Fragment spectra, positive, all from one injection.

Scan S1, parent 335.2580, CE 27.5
53.0394 (3, C4H5+), 55.0551 (13, C4H7+), 57.0344 (19, C3H5O+), 65.0393 (3, C5H5+), 67.0551 (61, C5H7+), 69.0707 (13, C5H9+), 79.0549 (31, C6H7+), 81.0706 (64, C6H9+), 83.0862 (6, C6H11+), 91.0548 (17, C7H7+), 93.0705 (39, C7H9+), 95.0861 (56, C7H11+), 105.0703 (12, C8H9+), 107.0860 (24, C8H11+), 109.1015 (24, C8H13+), 117.0701 (4, C9H9+), 119.0858 (10, C9H11+), 121.1014 (21, C9H13+), 123.1170 (10, C9H15+), 131.0856 (9, C10H11+), 133.1012 (9, C10H13+), 135.1170 (14, C10H15+), 145.1014 (8, C11H13+), 147.1173 (7, C11H15+), 149.1327 (9, C11H17+), 159.1168 (6, C12H15+), 161.1324 (7, C12H17+), 163.1479 (4, C12H19+), 173.1324 (6, C13H17+), 243.2106 (6, C18H27+ loss of C3H8O3), 261.2214 (13, C18H29O+ loss of C3H6O2), 317.2468 (3), 335.2580 (100, C21H35O3+ (precursor))
Call: The ion is C21H35O3+. Estimated probability 1.00.

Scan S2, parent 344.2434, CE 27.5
50.9537 (6), 51.8943 (7), 53.0395 (9, C4H5+), 55.0550 (9, C4H7+), 62.0554 (7), 67.0550 (26, C5H7+), 69.0707 (38, C5H9+), 71.0501 (10, C4H7O+), 72.0814 (12), 73.0653 (8, C4H9O+), 79.0549 (31, C6H7+), 81.0342 (15, C5H5O+), 81.0707 (30, C6H9+), 83.0496 (8, C5H7O+), 91.0548 (18, C7H7+), 93.0705 (21, C7H9+), 95.0496 (24, C6H7O+), 95.0861 (19, C7H11+), 97.0654 (100, C6H9O+), 105.0704 (15, C8H9+), 107.0863 (12, C8H11+), 109.0654 (8, C7H9O+), 115.0759 (24, C6H11O2+), 117.0700 (8, C9H9+), 119.0862 (10, C9H11+), 121.1019 (11, C9H13+), 131.0865 (8, C10H11+), 133.1015 (13, C10H13+), 135.0802 (9, C9H11O+), 137.8613 (7), 163.1122 (11, C11H15O+), 173.9798 (7), 273.1857 (8, C18H25O2+ loss of H9NO3), 298.1192 (7), 329.0670 (9), 330.0728 (18)
Call: C18H34NO5+; most likely C18H30O5 as [M+NH4]+. No structure assigned. Estimated probability 0.94.

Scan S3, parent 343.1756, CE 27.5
55.0551 (11, C4H7+), 67.0551 (9, C5H7+), 69.0706 (32, C5H9+), 79.0550 (10, C6H7+), 81.0706 (26, C6H9+), 91.0552 (33, C7H7+), 93.0704 (14, C7H9+), 95.0862 (15, C7H11+), 97.0657 (9, C6H9O+), 105.0705 (36, C8H9+), 107.0496 (16, C7H7O+), 107.0862 (15, C8H11+), 119.0858 (35, C9H11+), 128.0625 (16, C10H8+•), 129.0698 (11, C10H9+), 131.0860 (38, C10H11+), 133.1012 (26, C10H13+), 143.0857 (22, C11H11+), 145.1016 (32, C11H13+), 147.0807 (34, C10H11O+), 159.0806 (50, C11H11O+), 161.0604 (13, C10H9O2+), 161.0965 (66, C11H13O+), 177.0913 (100, C11H13O2+), 183.1178 (10, C14H15+), 189.0915 (69), 189.1283 (23, C13H17O+), 201.1278 (35, C14H17O+), 207.1012 (11), 207.1379 (13, C13H19O2+), 217.1228 (47, C14H17O2+), 219.1026 (31), 219.1385 (19, C14H19O2+), 229.1230 (25, C15H17O2+), 235.1327 (22, C14H19O3+), 247.1342 (14, C15H19O3+ loss of C2H8O4)
Call: The ion is C17H27O7+. Estimated probability 0.95.

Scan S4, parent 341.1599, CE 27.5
55.0188 (9, C3H3O+), 55.0551 (8, C4H7+), 57.0344 (8, C3H5O+), 67.0551 (17, C5H7+), 69.0344 (13, C4H5O+), 69.0707 (8, C5H9+), 79.0550 (16, C6H7+), 81.0707 (49, C6H9+), 83.0499 (7, C5H7O+), 85.0291 (15, C4H5O2+), 91.0548 (20, C7H7+), 93.0705 (26, C7H9+), 95.0862 (23, C7H11+), 105.0704 (34, C8H9+), 107.0861 (17, C8H11+), 109.1015 (10, C8H13+), 113.0238 (90, C5H5O3+), 115.0395 (8, C5H7O3+), 117.0703 (10, C9H9+), 119.0859 (25, C9H11+), 121.1017 (9, C9H13+), 123.1172 (32, C9H15+), 131.0859 (27, C10H11+), 133.1015 (29, C10H13+), 145.1014 (25, C11H13+), 147.1171 (21, C11H15+), 149.1330 (9, C11H17+), 157.1015 (8, C12H13+), 159.1170 (10, C12H15+), 161.0969 (12, C11H13O+), 173.1326 (35, C13H17+), 179.1067 (10, C11H15O2+), 191.1425 (10), 201.1276 (17, C14H17O+), 219.1382 (43, C14H19O2+), 237.1488 (100, C14H21O3+)
Call: Ion formula probably C17H25O7+. Estimated probability 0.83.

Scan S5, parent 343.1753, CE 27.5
61.0292 (5, C2H5O2+), 69.0343 (19, C4H5O+), 79.0549 (4, C6H7+), 81.0341 (6, C5H5O+), 81.0706 (11, C6H9+), 83.0499 (7, C5H7O+), 85.0291 (36, C4H5O2+), 91.0548 (6, C7H7+), 93.0705 (11, C7H9+), 95.0498 (17, C6H7O+), 97.0291 (12, C5H5O2+), 97.0655 (5, C6H9O+), 105.0704 (11, C8H9+), 107.0496 (5, C7H7O+), 107.0861 (13, C8H11+), 109.0654 (4, C7H9O+), 117.0702 (5, C9H9+), 119.0861 (5, C9H11+), 121.1016 (11, C9H13+), 125.0601 (11, C7H9O2+), 127.0389 (9, C6H7O3+), 130.0779 (4), 135.1173 (8, C10H15+), 145.0497 (8, C6H9O4+), 145.1012 (16, C11H13+), 163.1119 (100, C11H15O+), 181.1224 (23, C11H17O2+)
Call: C17H27O7+; most likely C17H26O7 as [M+H]+. No structure assigned. Estimated probability 0.75.
Structure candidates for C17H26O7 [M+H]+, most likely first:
Jasmolone glucoside, CCC=CCC1=C(C)C(OC2OC(CO)C(O)C(O)C2O)CC1=O 13%
none of these 87%

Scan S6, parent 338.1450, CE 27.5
57.0344 (5, C3H5O+), 67.0551 (8, C5H7+), 69.0344 (8, C4H5O+), 69.0707 (6, C5H9+), 70.0660 (5), 71.0500 (17, C4H7O+), 81.0344 (5, C5H5O+), 85.0291 (16, C4H5O2+), 95.0499 (9, C6H7O+), 97.0289 (6, C5H5O2+), 99.0447 (36, C5H7O2+), 113.0603 (12, C6H9O2+), 123.0445 (17, C7H7O2+), 127.0391 (6, C6H7O3+), 139.0391 (5, C7H7O3+), 141.0548 (43, C7H9O3+), 158.0607 (7, C10H8NO+), 159.0655 (100, C7H11O4+), 164.0713 (4, C9H10NO2+), 176.0711 (11, C10H10NO2+), 271.0450 (12)
Call: C13H24NO9+; most likely C13H20O9 as [M+NH4]+. No structure assigned. Estimated probability 0.97.

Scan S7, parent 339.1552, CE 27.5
79.0550 (5, C6H7+), 81.0706 (7, C6H9+), 110.0608 (9, C6H8NO+), 122.0604 (21, C7H8NO+), 124.0759 (18, C7H10NO+), 134.0603 (18, C8H8NO+), 136.0759 (83, C8H10NO+), 140.0710 (5, C7H10NO2+), 150.0552 (9, C8H8NO2+), 152.0708 (95, C8H10NO2+), 164.0708 (100, C9H10NO2+), 170.0816 (13, C8H12NO3+), 177.0550 (5, C10H9O3+), 182.0814 (24, C9H12NO3+), 260.1289 (5, C15H18NO3+ loss of CH5NO3), 303.1341 (53, C16H19N2O4+ loss of 2 H2O), 321.1446 (13, C16H21N2O5+ loss of H2O)
Call: The ion is C16H23N2O6+. Estimated probability 0.93.

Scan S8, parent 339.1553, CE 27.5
67.0550 (4, C5H7+), 79.0549 (8, C6H7+), 81.0706 (11, C6H9+), 91.0547 (5, C7H7+), 94.0655 (4, C6H8N+), 110.0606 (10, C6H8NO+), 122.0603 (30, C7H8NO+), 124.0762 (22, C7H10NO+), 134.0602 (14, C8H8NO+), 136.0759 (94, C8H10NO+), 138.0551 (5, C7H8NO2+), 140.0709 (7, C7H10NO2+), 150.0555 (9, C8H8NO2+), 152.0708 (100, C8H10NO2+), 164.0708 (97, C9H10NO2+), 170.0818 (13, C8H12NO3+), 177.0546 (19, C10H9O3+), 182.0815 (26, C9H12NO3+), 203.0340 (7), 205.0492 (8, C11H9O4+), 219.0292 (5), 233.0441 (9), 251.0546 (4), 295.0446 (5), 303.1340 (45, C16H19N2O4+ loss of 2 H2O), 321.1448 (15, C16H21N2O5+ loss of H2O), 339.1559 (5, C16H23N2O6+ (precursor))
Call: The ion is C16H23N2O6+. Estimated probability 0.93.

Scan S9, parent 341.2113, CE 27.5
55.0550 (5), 67.0549 (9), 79.0549 (8, C6H7+), 81.0705 (13, C6H9+), 85.0655 (17), 91.0548 (9, C7H7+), 93.0706 (15, C7H9+), 95.0861 (21, C7H11+), 105.0703 (11, C8H9+), 107.0859 (9, C8H11+), 109.1015 (5, C8H13+), 119.0861 (12, C9H11+), 121.1014 (9, C9H13+), 123.0809 (12, C8H11O+), 131.0858 (5, C10H11+), 133.1016 (12, C10H13+), 135.0806 (8, C9H11O+), 145.1012 (17, C11H13+), 151.0755 (100, C9H11O2+), 159.1164 (6, C12H15+), 175.0759 (6), 177.0909 (8, C11H13O2+), 189.0912 (18, C12H13O2+), 191.1069 (19, C12H15O2+), 201.0916 (11, C13H13O2+), 203.1068 (7, C13H15O2+), 215.1065 (11, C14H15O2+), 227.1069 (7, C15H15O2+), 229.1230 (15, C15H17O2+), 241.1228 (8, C16H17O2+), 253.1225 (5, C17H17O2+ loss of C5H12O), 257.1549 (13), 267.1386 (6, C18H19O2+ loss of C4H10O), 283.1699 (26), 323.2005 (15, C22H27O2+ loss of H2O), 341.2115 (56, C22H29O3+ (precursor))
Call: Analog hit: 17alpha-Ethinylestradiol-3-methylether | C#CC1(O)CCC2C3CCc4cc(OC)ccc4C3CCC21C | [M+H]+ | delta +30.0106 | +CH2O. So [M+H]+ of C22H28O3. The scaffold is a hypothesis.

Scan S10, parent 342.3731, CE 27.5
57.0708 (8, C4H9+), 58.0660 (1, C3H8N+), 62.0609 (3, C2H8NO+), 71.0864 (5, C5H11+), 72.0816 (1, C4H10N+), 85.1019 (1, C6H13+), 156.1749 (2, C10H22N+), 174.1855 (5, C10H24NO+), 202.2165 (1, C12H28NO+), 212.2374 (1, C14H30N+), 230.2482 (4, C14H32NO+), 324.3631 (1, C22H46N+ loss of H2O), 342.3731 (100, C22H48NO+ (precursor))
Call: C22H48NO+; most likely C22H47NO as [M+H]+. No structure assigned. Estimated probability 0.98.
Structure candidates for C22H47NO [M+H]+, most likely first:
CCCCCCCCCCCCN(CCO)CCCCCCCC (in silico) 11%
none of these 89%

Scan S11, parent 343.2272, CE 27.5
55.0550 (19, C4H7+), 57.0708 (11, C4H9+), 67.0552 (26, C5H7+), 69.0345 (11, C4H5O+), 71.0500 (13, C4H7O+), 79.0551 (24, C6H7+), 81.0706 (40, C6H9+), 91.0549 (47, C7H7+), 93.0705 (81, C7H9+), 95.0499 (61, C6H7O+), 95.0861 (84, C7H11+), 97.0651 (19, C6H9O+), 105.0705 (94, C8H9+), 107.0860 (56, C8H11+), 109.0652 (19, C7H9O+), 117.0705 (27, C9H9+), 119.0858 (38, C9H11+), 121.0653 (19, C8H9O+), 121.1014 (18, C9H13+), 123.0806 (34, C8H11O+), 130.0781 (20, C10H10+•), 131.0858 (16, C10H11+), 133.1014 (24, C10H13+), 135.0811 (26, C9H11O+), 135.1168 (19, C10H15+), 143.0852 (19, C11H11+), 145.1014 (100, C11H13+), 147.0806 (18, C10H11O+), 151.0754 (51, C9H11O2+), 157.1011 (12, C12H13+), 163.1121 (65, C11H15O+), 165.0912 (14, C10H13O2+), 221.1533 (38, C14H21O2+), 240.2323 (14), 325.2164 (13, C22H29O2+ loss of H2O), 343.2271 (79, C22H31O3+ (precursor))
Call: The ion is C22H31O3+. Estimated probability 1.00.

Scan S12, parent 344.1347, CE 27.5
56.9657 (10), 57.0345 (5, C3H5O+), 69.0344 (16, C4H5O+), 71.0136 (11, C3H3O2+), 73.0293 (4, C3H5O2+), 84.9605 (7), 85.0292 (19, C4H5O2+), 87.0448 (11, C4H7O2+), 97.0290 (16, C5H5O2+), 98.9760 (18), 110.9758 (17), 113.0239 (4, C5H5O3+), 128.9863 (8), 129.0186 (6, C5H5O4+), 136.0759 (75, C8H10NO+), 138.0551 (5, C7H8NO2+), 156.9815 (4), 158.9967 (6), 164.0709 (10, C9H10NO2+), 174.9917 (5), 182.0815 (100, C9H12NO3+), 191.0387 (5), 219.0175 (5)
Call: The ion is C15H22NO8+. Estimated probability 1.00.
Structure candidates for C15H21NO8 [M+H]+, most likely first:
beta-Glucopyranosyl-O-tyrosine, NC(Cc1ccc(OC2OC(CO)C(O)C(O)C2O)cc1)C(=O)O 23%
none of these 77%

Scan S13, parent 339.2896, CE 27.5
53.0395 (2, C4H5+), 55.0551 (32, C4H7+), 57.0344 (10, C3H5O+), 57.0708 (12, C4H9+), 67.0551 (21, C5H7+), 69.0707 (40, C5H9+), 71.0863 (8, C5H11+), 79.0550 (9, C6H7+), 81.0706 (24, C6H9+), 83.0862 (24, C6H11+), 85.1017 (3, C6H13+), 91.0550 (3, C7H7+), 93.0705 (12, C7H9+), 95.0861 (22, C7H11+), 97.0653 (4, C6H9O+), 97.1017 (14, C7H13+), 105.0704 (2, C8H9+), 107.0859 (8, C8H11+), 109.1016 (9, C8H13+), 111.0810 (2, C7H11O+), 111.1171 (4, C8H15+), 119.0857 (3, C9H11+), 121.1015 (11, C9H13+), 123.1171 (4, C9H15+), 135.1169 (7, C10H15+), 147.1169 (2, C11H15+), 149.1326 (2, C11H17+), 265.2532 (3, C18H33O+ loss of C3H6O2), 283.1696 (8), 339.2898 (100, C21H39O3+ (precursor))
Call: C21H39O3+; most likely C21H40O4 as [M+H-H2O]+. No structure assigned. Estimated probability 0.97.

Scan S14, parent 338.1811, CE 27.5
57.0344 (7, C3H5O+), 70.0387 (5), 99.0810 (100, C6H11O+), 141.0910 (4, C8H13O2+), 159.1018 (42, C8H15O3+)
Call: C14H28NO8+; most likely C14H24O8 as [M+NH4]+. No structure assigned. Estimated probability 0.97.

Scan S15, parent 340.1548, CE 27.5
62.0610 (16, C2H8NO+), 68.0504 (5, C4H6N+), 69.0344 (8, C4H5O+), 91.0549 (10, C7H7+), 96.0451 (11, C5H6NO+), 103.0548 (5, C8H7+), 124.0397 (100, C6H6NO2+), 142.0502 (63, C6H8NO3+), 166.0780 (7), 181.1015 (14, C14H13+), 205.1016 (6, C16H13+), 215.0862 (9, C17H11+), 233.0967 (6, C17H13O+), 304.1334 (6, C20H18NO2+ loss of 2 H2O), 322.1440 (10, C20H20NO3+ loss of H2O)
Call: Ion formula probably C20H22NO4+. Estimated probability 0.85.

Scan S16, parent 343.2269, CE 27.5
55.0552 (18, C4H7+), 57.0707 (13, C4H9+), 67.0551 (34, C5H7+), 69.0342 (13, C4H5O+), 71.0501 (26, C4H7O+), 79.0550 (30, C6H7+), 81.0707 (42, C6H9+), 91.0549 (46, C7H7+), 93.0705 (90, C7H9+), 95.0498 (66, C6H7O+), 95.0862 (100, C7H11+), 97.0652 (21, C6H9O+), 105.0704 (93, C8H9+), 107.0860 (64, C8H11+), 109.0655 (22, C7H9O+), 117.0703 (34, C9H9+), 119.0860 (40, C9H11+), 121.0652 (21, C8H9O+), 121.1014 (22, C9H13+), 123.0807 (28, C8H11O+), 130.0779 (25, C10H10+•), 133.1014 (27, C10H13+), 135.0808 (35, C9H11O+), 135.1172 (23, C10H15+), 143.0857 (17, C11H11+), 145.1014 (96, C11H13+), 147.0804 (16, C10H11O+), 151.0757 (54, C9H11O2+), 157.1012 (12, C12H13+), 159.1168 (14, C12H15+), 163.1118 (78, C11H15O+), 165.0914 (30, C10H13O2+), 189.1276 (16, C13H17O+), 221.1536 (38, C14H21O2+), 325.2169 (15, C22H29O2+ loss of H2O), 343.2271 (90, C22H31O3+ (precursor))
Call: The ion is C22H31O3+. Estimated probability 1.00.

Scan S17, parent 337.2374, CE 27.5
55.0552 (75, C4H7+), 67.0551 (25, C5H7+), 69.0706 (40, C5H9+), 79.0550 (15, C6H7+), 81.0706 (62, C6H9+), 83.0499 (18, C5H7O+), 85.0654 (21, C5H9O+), 91.0548 (17, C7H7+), 93.0705 (49, C7H9+), 95.0498 (20, C6H7O+), 95.0861 (49, C7H11+), 97.1018 (100, C7H13+), 105.0704 (37, C8H9+), 107.0860 (46, C8H11+), 109.1015 (32, C8H13+), 111.0809 (18, C7H11O+), 119.0860 (19, C9H11+), 121.1015 (28, C9H13+), 123.1171 (13, C9H15+), 125.0966 (26, C8H13O+), 133.1012 (21, C10H13+), 135.1170 (20, C10H15+), 137.0962 (15, C9H13O+), 143.1068 (23, C8H15O2+), 145.1011 (20, C11H13+), 147.1170 (14, C11H15+), 149.1326 (21, C11H17+), 151.1116 (18, C10H15O+), 159.1169 (19, C12H15+), 161.0962 (33, C11H13O+), 163.1120 (13, C11H15O+), 165.1280 (17, C11H17O+), 301.2164 (20, C20H29O2+ loss of 2 H2O), 305.0807 (14), 319.2270 (79, C20H31O3+ loss of H2O), 337.2375 (54, C20H33O4+ (precursor))
Call: The ion is C20H33O4+. Estimated probability 1.00.

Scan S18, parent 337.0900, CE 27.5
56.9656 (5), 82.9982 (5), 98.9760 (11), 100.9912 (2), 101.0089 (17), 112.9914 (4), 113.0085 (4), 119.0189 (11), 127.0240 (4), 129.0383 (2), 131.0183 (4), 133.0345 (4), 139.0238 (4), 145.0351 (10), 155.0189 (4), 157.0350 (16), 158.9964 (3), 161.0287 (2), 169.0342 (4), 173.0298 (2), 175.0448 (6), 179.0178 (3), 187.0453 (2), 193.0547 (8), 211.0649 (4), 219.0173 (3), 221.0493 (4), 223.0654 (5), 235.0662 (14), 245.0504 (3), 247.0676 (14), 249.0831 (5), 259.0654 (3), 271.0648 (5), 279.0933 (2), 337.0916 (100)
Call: No annotation.

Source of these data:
Study organism: Euonymus alatus
Acquired on: Q Exactive
Title: Reference metabolome of Euonymus alatus, several tissues, redundant spectra removed
